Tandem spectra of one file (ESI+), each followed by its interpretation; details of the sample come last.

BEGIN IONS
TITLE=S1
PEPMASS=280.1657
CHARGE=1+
262.144 91
236.111 160
235.108 986 C12H15N2O3+
217.097 340 C12H13N2O2+
193.098 358 C10H13N2O2+
177.102 51 C10H13N2O+
177.074 92
176.090 141
176.071 793 C10H10NO2+
175.087 999 C10H11N2O+
162.041 99
149.023 56 C8H5O3+
136.062 147
120.081 50 C8H10N+
END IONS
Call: Composition C14H22N3O3+; not identified further. Observed at 1.1 min.

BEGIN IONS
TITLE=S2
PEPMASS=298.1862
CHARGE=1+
285.100 307
253.128 999 C10H21O7+
251.070 200
235.118 234 C10H19O6+
207.123 532 C9H19O5+
207.114 226
133.086 731 C6H13O3+
131.071 196 C6H11O3+
121.086 389 C5H13O3+
116.071 386
103.039 938 C4H7O3+
89.060 613 C4H9O2+
87.044 410 C4H7O2+
70.065 211
END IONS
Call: Composition C12H28NO7+; not identified further. Observed at 1.1 min.

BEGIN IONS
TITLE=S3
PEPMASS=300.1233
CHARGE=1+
300.123 999 precursor
285.099 144 C16H15NO4+•
284.091 40
257.117 41 C16H17O3+
255.102 68 C16H15O3+
161.060 51 C10H9O2+
137.060 53 C8H9O2+
133.086 28
121.065 36 C8H9O+
116.071 32 C5H10NO2+
107.049 141 C7H7O+
89.060 52
70.065 32 C4H8N+
58.066 741 C3H8N+
END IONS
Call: Composition C17H18NO4+; not identified further. Observed at 1.2 min.

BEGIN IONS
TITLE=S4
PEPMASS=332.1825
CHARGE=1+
243.135 47 C11H19N2O4+
233.113 81 C9H17N2O5+
215.103 157 C9H15N2O4+
201.087 212 C8H13N2O4+
187.108 152 C8H15N2O3+
173.092 341 C7H13N2O3+
169.097 82 C8H13N2O2+
155.082 170 C7H11N2O2+
149.060 999 C9H9O2+
132.102 83 C6H14NO2+
118.086 67 C5H12NO2+
102.055 213 C4H8NO2+
86.097 73 C5H12N+
72.081 478 C4H10N+
END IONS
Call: Likely formula C14H25N3O6 ([M+H]+, ion C14H26N3O6+). Observed at 1.3 min.

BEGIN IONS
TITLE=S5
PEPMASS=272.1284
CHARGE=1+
272.128 798 precursor
256.105 125
255.102 534 C16H15O3+
255.089 70
220.906 97
192.911 90
161.060 265 C10H9O2+
145.065 130 C10H9O+
133.065 107 C9H9O+
123.044 71 C7H7O2+
108.053 101
107.049 999 C7H7O+
90.977 78
84.960 125
END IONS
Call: Tentative: Higenamine (C16H17NO3, [M+H]+), Oc1ccc(CC2NCCc3cc(O)c(O)cc32)cc1, or a close isomer. Observed at 1.6 min.

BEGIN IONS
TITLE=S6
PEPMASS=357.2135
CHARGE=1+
339.203 78 C16H27N4O4+
242.150 137 C11H20N3O3+
224.140 153 C11H18N3O2+
214.155 438 C10H20N3O2+
197.129 318 C10H17N2O2+
196.145 403 C10H18N3O+
141.067 74 C6H9N2O2+
129.066 138 C5H9N2O2+
116.071 999 C5H10NO2+
90.977 119
86.097 203 C5H12N+
84.045 88 C4H6NO+
72.081 70 C4H10N+
70.065 172 C4H8N+
END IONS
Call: Likely formula C16H28N4O5 ([M+H]+, ion C16H29N4O5+). Observed at 1.9 min.
Ranked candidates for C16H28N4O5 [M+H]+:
  Gln-Leu-Pro, CC(C)CC(NC(=O)C(N)CCC(N)=O)C(=O)N1CCCC1C(=O)O 46%
  Gln-Ile-Pro, CCC(C)C(NC(=O)C(N)CCC(N)=O)C(=O)N1CCCC1C(=O)O 12%
  something else 42%

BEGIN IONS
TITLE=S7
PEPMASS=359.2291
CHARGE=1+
341.219 161 C16H29N4O4+
201.124 334 C9H17N2O3+
197.129 222 C10H17N2O2+
196.145 221 C10H18N3O+
183.113 446 C9H15N2O2+
182.129 126 C9H16N3O+
132.102 579 C6H14NO2+
131.071 264 C6H11O3+
118.086 257 C5H12NO2+
116.071 321 C5H10NO2+
87.044 999 C4H7O2+
86.097 704 C5H12N+
84.045 153 C4H6NO+
72.081 430 C4H10N+
END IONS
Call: Likely formula C16H30N4O5 ([M+H]+, ion C16H31N4O5+). Observed at 2.1 min.

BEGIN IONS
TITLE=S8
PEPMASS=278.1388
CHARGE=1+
278.139 999 precursor
261.133 93
260.128 543 C15H18NO3+
243.123 18
232.133 103 C14H18NO2+
225.113 18
207.102 20
186.128 36 C13H16N+
149.024 17
147.092 20
END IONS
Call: Likely formula C15H19NO4 ([M+H]+, ion C15H20NO4+). Observed at 2.1 min.

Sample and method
Source: Homo sapiens
MS platform: Q Exactive
Study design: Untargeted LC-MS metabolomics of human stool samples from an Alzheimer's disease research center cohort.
This injection: material: stool
Dataset: U19 Stanford ADRC Samples
Tags: metabolomics, stool samples
MassIVE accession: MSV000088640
